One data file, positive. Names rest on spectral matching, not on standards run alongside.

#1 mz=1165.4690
249.1129 (999) C14H17O4+
250.1160 (220)
267.1216 (116) C14H19O5+
Interpretation: The ion is C56H77O26+. (p = 1.00). tR 3.1 min.
Ranked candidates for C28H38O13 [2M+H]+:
- Lyoniresinol 9'-glucoside, COc1cc(C2c3c(cc(OC)c(O)c3OC)CC(CO)C2COC2OC(CO)C(O)C(O)C2O)cc(OC)c1O (0.30)
- Lyoniresinol 9-glucoside, COc1cc(C2c3c(cc(OC)c(O)c3OC)CC(COC3OC(CO)C(O)C(O)C3O)C2CO)cc(OC)c1O (0.12)
- COc1cc(C2c3c(cc(OC)c(OC)c3O)CC(COC3OC(CO)C(O)C(O)C3O)C2CO)cc(O)c1OC (0.03)
- other (0.55)

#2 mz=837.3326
167.0724 (967)
173.0592 (732) C11H9O2+
177.0861 (299)
190.0622 (267) C11H10O3+•
205.0852 (915) C12H13O3+
206.0906 (245)
217.0883 (453)
235.0978 (411) C13H15O4+
247.0936 (251)
265.1043 (231)
315.0876 (415) C17H15O6+
330.1111 (754) C18H18O6+•
331.1120 (289)
603.2035 (999) C30H35O13+
Interpretation: The ion is C44H53O16+. (p = 1.00). tR 3.4 min.
Ranked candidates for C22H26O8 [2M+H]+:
- syringaresinol, COc1cc(C2OCC3C(c4cc(OC)c(O)c(OC)c4)OCC23)cc(OC)c1O (0.30)
- other (0.70)

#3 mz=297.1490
103.0546 (131) C8H7+ (C11H14O3 lost)
105.0686 (699)
107.0214 (91)
107.0484 (999) C7H7O+ (C12H14O2 lost)
115.0528 (249)
121.0679 (113)
131.0493 (144) C9H7O+ (C10H14O2 lost)
133.0647 (295) C9H9O+ (C10H12O2 lost)
134.0692 (111)
172.1264 (91)
189.0723 (174)
191.0859 (98) C15H11+ (C4H10O3 lost)
193.0619 (100)
225.0965 (114)
Interpretation: The ion is C19H21O3+. (p = 0.99). tR 3.5 min.

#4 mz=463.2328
107.0489 (999) C7H7O+
108.0520 (183)
131.0494 (373) C9H7O+
133.0640 (161) C9H9O+
145.0637 (152) C10H9O+
147.0778 (232)
149.0622 (204)
157.0648 (247) C11H9O+
173.0587 (477) C11H9O2+
173.0950 (184) C12H13O+
185.0974 (186)
189.1288 (159)
349.1745 (166)
463.2326 (163) C25H35O8+ precursor
Interpretation: Level 3: C25H34O8 | [M+H]+ | 2-[1,7-bis(4-hydroxyphenyl)heptan-3-yloxy]-6-(hydroxymethyl)oxane-3,4,5-triol or isomer | c1cc(CCCCC(CCc2ccc(O)cc2)OC2OC(CO)C(O)C(O)C2O)ccc1O. tR 3.8 min.

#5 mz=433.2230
107.0487 (999) C7H7O+
121.0657 (164) C8H9O+
131.0492 (889) C9H7O+
145.0642 (183) C10H9O+
147.0804 (340) C10H11O+
149.0601 (191) C9H9O2+
157.0641 (244) C11H9O+
159.0811 (165) C11H11O+
173.0587 (322) C11H9O2+
185.0611 (177)
185.0930 (177)
187.1106 (256) C13H15O+
307.1680 (199) C21H23O2+ (C3H10O5 lost)
361.1778 (210) C24H25O3+ (H8O4 lost)
Interpretation: Likely formula C24H32O7 ([M+H]+, ion C24H33O7+). (p = 0.82). tR 3.8 min.

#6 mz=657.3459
107.0843 (266)
121.0642 (254)
125.0950 (528)
171.1012 (583) C9H15O3+
179.1082 (280) C8H16FO3+
227.1272 (999)
228.1308 (318)
397.2278 (407)
415.2283 (442)
469.2369 (716)
639.3369 (277) C33H42F3N8O2+ (H2O lost)
654.3554 (320)
655.3359 (381)
655.3799 (424)
Interpretation: C33H44F3N8O3+ fits the precursor and fragments; [M+H]+ of C33H43F3N8O3. Structure not assigned. tR 5.2 min.

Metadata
Organism listed for the study: Homo sapiens
Instrument: maXis
Preparation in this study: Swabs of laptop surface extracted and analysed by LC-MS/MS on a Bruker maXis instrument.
Study design: Swab samples were collected from a laptop surface and analysed by LC-MS/MS to profile surface chemistry.
Setting: laptop surface
Material: laptop surface swab
Study: laptop v3
